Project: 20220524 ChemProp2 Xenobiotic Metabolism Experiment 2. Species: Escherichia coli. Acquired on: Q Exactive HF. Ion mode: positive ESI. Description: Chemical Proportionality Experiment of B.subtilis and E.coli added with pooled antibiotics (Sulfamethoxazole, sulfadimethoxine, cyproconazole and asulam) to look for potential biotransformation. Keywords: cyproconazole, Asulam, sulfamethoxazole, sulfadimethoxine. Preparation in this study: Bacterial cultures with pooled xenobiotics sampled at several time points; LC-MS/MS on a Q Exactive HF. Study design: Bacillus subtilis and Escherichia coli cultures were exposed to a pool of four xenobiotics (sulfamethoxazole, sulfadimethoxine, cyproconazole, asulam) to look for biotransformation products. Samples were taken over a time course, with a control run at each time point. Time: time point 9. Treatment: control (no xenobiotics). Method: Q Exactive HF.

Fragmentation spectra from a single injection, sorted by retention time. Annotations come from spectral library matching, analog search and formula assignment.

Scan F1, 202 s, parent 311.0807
strong (>30%): 156.0767 [C6H10N3O2+] 156.0113 [C6H6NO2S+] 311.0807 [C12H15N4O4S+ (precursor)] 108.0447 [C6H6NO+]
medium (5-30%): 92.0500 [C6H6N+] 245.1033 [C12H13N4O2+ loss of H2O2S] 218.0225 [C6H8N3O4S+ loss of C6H7N] 154.0612 [C6H8N3O2+] 68.0498 [C4H6N+]
weak (<5%): 127.0501 [C5H7N2O2+] 155.0684 173.0580 110.0605 [C6H8NO+] 230.0791 141.1809 279.1116 216.7937 290.3625 63.0204
What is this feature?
[M+H]+, C12H14N4O4S, COc1cc(NS(=O)(=O)c2ccc(N)cc2)nc(OC)n1, Sulfadimethoxine [level 2] Ambiguous: Sulfadoxine (COc1ncnc(NS(=O)(=O)c2ccc(N)cc2)c1OC) fits too.

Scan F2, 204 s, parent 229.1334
strong (>30%): 229.1335 [C14H17N2O+ (precursor)] 122.0840 [C7H10N2+•]
medium (5-30%): 123.0918 [C7H11N2+] 107.0494 [C7H7O+] 181.0970 146.0320
weak (<5%): 145.0285 135.0914 [C8H11N2+ loss of C6H6O] 125.0710 [C6H9N2O+] 82.0656 [C5H8N+] 118.0370 105.0703 [C8H9+] 89.0389 117.0341 50.0540 90.0424 201.1032 211.0883 106.9316 214.1106 103.0865 159.2076
Annotation?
C14H17N2O+; most likely C14H16N2O as [M+H]+. No structure assigned.

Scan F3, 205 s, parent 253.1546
strong (>30%): 141.1022 [C7H13N2O+] 253.1552 [C13H21N2O3+ (precursor)]
medium (5-30%): 235.1443 [C13H19N2O2+ loss of H2O] 57.0706 [C4H9+] 222.1367 [C12H18N2O2+•] 121.0647 [C8H9O+] 133.0765 [C8H9N2+] 179.0811 [C9H11N2O2+ loss of C4H10O] 233.1986 197.1173 [C11H17O3+ loss of C2H4N2] 187.8155
weak (<5%): 122.0964 [C8H12N+] 108.9002
Annotation?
C13H21N2O3+; most likely C13H20N2O3 as [M+H]+. No structure assigned.
Possible structures for C13H20N2O3 [M+H]+ (probability): 15% CC(C)(C)c1cc(NC(=O)C2CCOCC2)no1 (in silico); 6% CC1C(=O)N(c2cc(C(C)(C)C)on2)C(O)C1C; 79% not listed

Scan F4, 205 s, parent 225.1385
strong (>30%): 208.1120 [C15H14N+ loss of NH3] 180.0807 [C13H10N+ loss of C2H7N] 225.1390 [C15H17N2+ (precursor)]
medium (5-30%): 167.0735 105.0337
weak (<5%): 180.1830 197.1280 92.0573
Which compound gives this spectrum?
C15H17N2+; most likely C15H16N2 as [M+H]+. No structure assigned.
Possible structures for C15H16N2 [M+H]+ (probability): 6% 3-carbazol-9-ylpropan-1-amine, NCCCn1c2ccccc2c2ccccc21; 4% 3-(9H-carbazol-1-yl)propan-1-amine, NCCCc1cccc2c1[nH]c1ccccc12 (in silico); 3% 3-(9H-carbazol-2-yl)propan-1-amine, NCCCc1ccc2c(c1)[nH]c1ccccc12 (in silico); 87% not listed

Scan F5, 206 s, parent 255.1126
strong (>30%): 213.1021 [C13H13N2O+ loss of C2H2O] 185.1073 [C12H13N2+ loss of C3H2O2] 138.0549 [C7H8NO2+] 110.0603 [C6H8NO+]
medium (5-30%): 255.1123 [C15H15N2O2+ (precursor)] 211.1224 [C14H15N2+ loss of CO2] 227.1174 [C14H15N2O+ loss of CO]
weak (<5%): 210.0912 [C14H12NO+ loss of CH3NO] 81.0338 224.8818 170.0956 128.0708 184.0760 80.9483 82.0658
Which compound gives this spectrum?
Ion formula C15H15N2O2+; adduct and structure open.
Possible structures for C15H14N2O2 [M+H]+ (probability): 25% 3-[2-(1H-indol-3-yl)-2-oxoethylidene]piperidin-2-one, O=C1NCCCC1=CC(=O)c1c[nH]c2ccccc12; 75% not listed

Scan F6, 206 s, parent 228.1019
strong (>30%): 145.0283 [C9H5O2+ loss of C5H9N] 117.0336 [C8H5O+]
medium (5-30%): 89.0391 [C7H5+]
weak (<5%): 224.8846 200.1065
Best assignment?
Ion formula C14H14NO2+; adduct and structure open.

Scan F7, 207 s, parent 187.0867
strong (>30%): 144.0808 [C10H10N+ loss of HNCO] 170.0601 [C11H8NO+ loss of NH3] 187.0864 [C11H11N2O+ (precursor)]
medium (5-30%): 88.0223 159.0915 [C10H11N2+ loss of CO] 130.0653 [C9H8N+ loss of C2H3NO]
weak (<5%): 142.0645 [C10H8N+ loss of CH3NO] 83.0855 55.9350 132.0809
What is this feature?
C11H11N2O+; most likely C11H10N2O as [M+H]+. No structure assigned.
Possible structures for C11H10N2O [M+H]+ (probability): 23% 3,9-dihydro-2H-pyrido[3,4-b]indol-1-ol, OC1=c2[nH]c3ccccc3c2=CCN1; 3% 1,2,4,9-tetrahydropyrido[3,4-b]indol-3-one, O=C1Cc2c([nH]c3ccccc23)CN1; 74% not listed

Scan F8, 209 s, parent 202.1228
strong (>30%): 157.1012 [C12H13+ loss of CH3NO] 91.0547 [C7H7+] 129.0700 [C10H9+ loss of C3H7NO] 70.0658 [C4H8N+]
medium (5-30%): 174.1276 [C12H16N+ loss of CO] 133.0647 [C9H9O+ loss of C4H7N] 202.1231 [C13H16NO+ (precursor)] 185.0966 [C13H13O+ loss of NH3] 115.0546 [C9H7+ loss of C4H9NO] 184.1117 [C13H14N+ loss of H2O] 155.0857 [C12H11+ loss of CH5NO]
weak (<5%): 142.0776 117.0697 55.9328 167.0863 111.1154 162.0199 142.8304
Identity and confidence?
Ion formula C13H16NO+; adduct and structure open.

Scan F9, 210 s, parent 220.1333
strong (>30%): 91.0546 [C7H7+] 157.1012 [C12H13+ loss of CH5NO2] 174.1278 [C12H16N+ loss of CH2O2] 175.1118 [C12H15O+ loss of CH3NO]
medium (5-30%): 129.0699 [C10H9+ loss of C3H9NO2] 70.0658 [C4H8N+] 185.0958 [C13H13O+ loss of H2O + NH3] 133.0650 [C9H9O+ loss of C4H9NO]
weak (<5%): 97.0651 105.0702 115.0546 202.1213 70.0695 128.9681
What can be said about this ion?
C13H18NO2+; most likely C13H17NO2 as [M+H]+. No structure assigned.

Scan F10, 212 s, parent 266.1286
strong (>30%): 139.0866 [C7H11N2O+] 144.0442 [C9H6NO+]
medium (5-30%): 149.0708 [C8H9N2O+] 266.1284 [C16H16N3O+ (precursor)] 123.0919 [C7H11N2+] 121.0760 [C7H9N2+] 192.1012 105.0700 [C8H9+]
weak (<5%): 224.8773 234.1139 121.0659 190.9464 134.0956 80.0499 176.9201
Identity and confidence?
C16H16N3O+; most likely C16H15N3O as [M+H]+. No structure assigned.

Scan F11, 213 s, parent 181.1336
strong (>30%): 181.1336 [C10H17N2O+ (precursor)] 153.1386 [C9H17N2+ loss of CO]
medium (5-30%): 166.1102 [C9H14N2O+•] 111.0918 [C6H11N2+ loss of C4H6O]
weak (<5%): 96.0806 [C6H10N+ loss of C4H7NO] 125.0706 [C6H9N2O+ loss of C4H8] 163.1226 [C10H15N2+ loss of H2O] 116.9664 70.0657 [C4H8N+] 86.0607 [C4H8NO+ loss of C6H9N] 138.9869 62.0698
Annotation?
Ion formula C10H17N2O+; adduct and structure open.
Possible structures for C10H16N2O [M+H]+ (probability): 35% 3,6-di(propan-2-yl)-1H-pyrazin-2-one, CC(C)c1cnc(C(C)C)c(=O)[nH]1; 65% not listed

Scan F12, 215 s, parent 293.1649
strong (>30%): 148.1120 [C10H14N+] 105.0702 [C8H9+]
medium (5-30%): 275.1541 [C19H19N2+ loss of H2O] 293.1644 [C19H21N2O+ (precursor)] 70.0405 144.0806 [C10H10N+]
weak (<5%): 149.0234 183.0921
What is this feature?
Ion formula C19H21N2O+; adduct and structure open.
